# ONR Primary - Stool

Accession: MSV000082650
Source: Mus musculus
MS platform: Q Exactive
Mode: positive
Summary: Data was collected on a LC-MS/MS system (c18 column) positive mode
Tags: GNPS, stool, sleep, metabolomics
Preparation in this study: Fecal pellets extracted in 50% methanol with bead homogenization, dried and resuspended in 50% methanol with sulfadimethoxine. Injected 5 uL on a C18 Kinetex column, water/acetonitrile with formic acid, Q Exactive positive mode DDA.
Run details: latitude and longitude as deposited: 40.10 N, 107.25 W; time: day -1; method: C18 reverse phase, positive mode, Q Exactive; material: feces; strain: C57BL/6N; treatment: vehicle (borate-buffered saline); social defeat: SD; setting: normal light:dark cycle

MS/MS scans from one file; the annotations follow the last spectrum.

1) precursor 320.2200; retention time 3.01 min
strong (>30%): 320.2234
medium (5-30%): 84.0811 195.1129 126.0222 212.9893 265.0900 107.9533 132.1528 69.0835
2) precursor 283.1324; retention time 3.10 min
strong (>30%): 283.1328 [C18H19O3+ (precursor)] 123.0441 [C7H7O2+] 107.0492 [C7H7O+] 149.0596 [C9H9O2+]
medium (5-30%): 159.0805 [C11H11O+] 175.0753 [C11H11O2+] 163.0750 [C10H11O2+] 133.0647 [C9H9O+] 147.0808 [C10H11O+] 121.0646 [C8H9O+] 137.0596 [C8H9O2+]
weak (<5%): 189.0908 135.0804 173.0969
3) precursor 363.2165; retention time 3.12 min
strong (>30%): 193.1223 [C12H17O2+] 147.1167 [C11H15+] 363.2171 [C21H31O5+ (precursor)]
medium (5-30%): 105.0700 [C8H9+] 91.0542 [C7H7+]
weak (<5%): 119.0854
4) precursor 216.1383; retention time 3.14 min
strong (>30%): 201.1149 [C13H15NO+•] 216.1385 [C14H18NO+ (precursor)]
medium (5-30%): 188.1075 [C12H14NO+ (C2H4 lost)]
weak (<5%): 173.0834 202.1166 131.0851
5) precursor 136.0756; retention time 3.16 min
strong (>30%): 136.0757 [C8H10NO+ (precursor)]
medium (5-30%): 91.0542 [C7H7+ (CH3NO lost)] 93.0699 [C7H9+ (HNCO lost)] 126.0550 108.0808 [C7H10N+ (CO lost)]
weak (<5%): 107.0855 53.0391 [C4H5+ (C4H5NO lost)] 95.0491 [C6H7O+ (C2H3N lost)] 67.0546 [C5H7+ (C3H3NO lost)] 79.0544 [C6H7+ (C2H3NO lost)] 81.0699 [C6H9+ (C2HNO lost)] 119.0490 [C8H7O+ (NH3 lost)] 105.0699 118.0650 [C8H8N+ (H2O lost)]
6) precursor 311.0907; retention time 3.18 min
strong (>30%): 247.0753 [C17H11O2+ (CH2O2 + H2O lost)] 311.0910 [C18H15O5+ (precursor)]
medium (5-30%): 265.0855 [C17H13O3+ (CH2O2 lost)] 211.0748 [C14H11O2+] 107.0492 [C7H7O+] 248.0784 124.0754 237.0910 [C16H13O2+ (C2H2O3 lost)]
weak (<5%): 145.0645 [C10H9O+] 293.0813 [C18H13O4+ (H2O lost)] 210.0681 219.0817 249.0911 [C17H13O2+ (CH2O3 lost)] 275.0706
7) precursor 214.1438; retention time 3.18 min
strong (>30%): 214.1440 [C11H20NO3+ (precursor)] 168.1381 [C10H18NO+ (CH2O2 lost)]
medium (5-30%): 171.0385 180.0442 140.1434 [C9H18N+ (C2H2O3 lost)] 70.0658 [C4H8N+]
weak (<5%): 57.0704 [C4H9+] 176.9392 72.0809 [C4H10N+] 84.9597 126.1276 [C8H16N+ (C3H4O3 lost)] 84.0810 [C5H10N+] 168.0116 91.9139
8) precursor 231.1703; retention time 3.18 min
strong (>30%): 214.1440 [C11H20NO3+ (NH3 lost)] 105.0655 [C3H9N2O2+]
medium (5-30%): 88.0394 [C3H6NO2+] 231.1730 [C11H23N2O3+ (precursor)] 168.1384 [C10H18NO+ (CH5NO2 lost)] 57.0704 [C4H9+] 157.1010 185.1651 [C10H21N2O+ (CH2O2 lost)] 59.0608 [C2H7N2+] 109.1016 [C8H13+] 127.1117 [C8H15O+] 171.1165 131.0858 [C10H11+] 185.1323
9) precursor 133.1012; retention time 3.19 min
strong (>30%): 105.0699 [C8H9+ (C2H4 lost)] 133.1011 [C10H13+ (precursor)]
medium (5-30%): 91.0542 [C7H7+ (C3H6 lost)]
weak (<5%): 79.0544 [C6H7+ (C4H6 lost)] 106.0734 131.0856 67.0548 103.0540 86.0966
10) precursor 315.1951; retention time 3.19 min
strong (>30%): 315.1963 [C20H27O3+ (precursor)] 269.1898 [C19H25O+ (CH2O2 lost)] 251.1797 [C19H23+ (CH2O2 + H2O lost)]
medium (5-30%): 297.1850 [C20H25O2+ (H2O lost)] 211.1477 [C16H19+] 241.1946 [C18H25+ (C2H2O3 lost)] 155.0856 [C12H11+] 209.1329 [C16H17+] 287.2003 [C19H27O2+ (CO lost)] 171.1168 [C13H15+] 223.1479 [C17H19+ (C3H8O3 lost)] 195.1170 [C15H15+] 145.1014 [C11H13+] 81.0700 [C6H9+]
11) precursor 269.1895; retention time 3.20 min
strong (>30%): 269.1900 [C19H25O+ (precursor)]
medium (5-30%): 251.1792 [C19H23+ (H2O lost)] 211.1487 [C16H19+ (C3H6O lost)] 241.1954 [C18H25+ (CO lost)] 199.1126 [C14H15O+ (C5H10 lost)] 157.1012 [C12H13+] 195.1170 [C15H15+ (C4H10O lost)] 171.1169 [C13H15+ (C6H10O lost)] 155.0856 [C12H11+] 213.1630 [C16H21+ (C3H4O lost)] 209.1325 [C16H17+ (C3H8O lost)] 81.0700 [C6H9+] 145.1011 [C11H13+]
weak (<5%): 223.1479 [C17H19+ (C2H6O lost)]
12) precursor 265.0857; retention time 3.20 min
strong (>30%): 247.0755 [C17H11O2+ (H2O lost)] 265.0848 [C17H13O3+ (precursor)]
medium (5-30%): 237.0910 [C16H13O2+ (CO lost)]
weak (<5%): 84.0810 248.0787 159.1164 107.0847 97.0646 192.9227 95.0858 109.0650 169.1612 165.1625 158.7995

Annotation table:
1 (320.2200): No annotation.
2 (283.1324): Ion formula C18H19O3+; adduct and structure open. Estimated probability 0.99.
3 (363.2165): Likely formula C21H30O5 ([M+H]+, ion C21H31O5+).
4 (216.1383): Ion formula C14H18NO+; adduct and structure open.
5 (136.0756): Ion formula C8H10NO+; adduct and structure open.
6 (311.0907): Likely formula C18H14O5 ([M+H]+, ion C18H15O5+).
7 (214.1438): Ion formula C11H20NO3+; adduct and structure open. Class: Carboxylic acids and derivatives. Estimated probability 0.99.
8 (231.1703): Likely formula C11H22N2O3 ([M+H]+, ion C11H23N2O3+). Class: Carboxylic acids and derivatives. Estimated probability 0.96.
Structure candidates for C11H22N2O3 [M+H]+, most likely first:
- 2-amino-3-(octanoylamino)propanoic acid, CCCCCCCC(=O)NCC(N)C(=O)O 38%
- CCCCCCCC(=O)NC(CN)C(=O)O (in silico) 9%
- not listed 53%
9 (133.1012): Ion formula C10H13+; adduct and structure open.
10 (315.1951): Ion formula C20H27O3+; adduct and structure open. Class: Prenol lipids. Estimated probability 1.00.
11 (269.1895): Ion formula C19H25O+; adduct and structure open.
12 (265.0857): Likely formula C17H12O3 ([M+H]+, ion C17H13O3+).
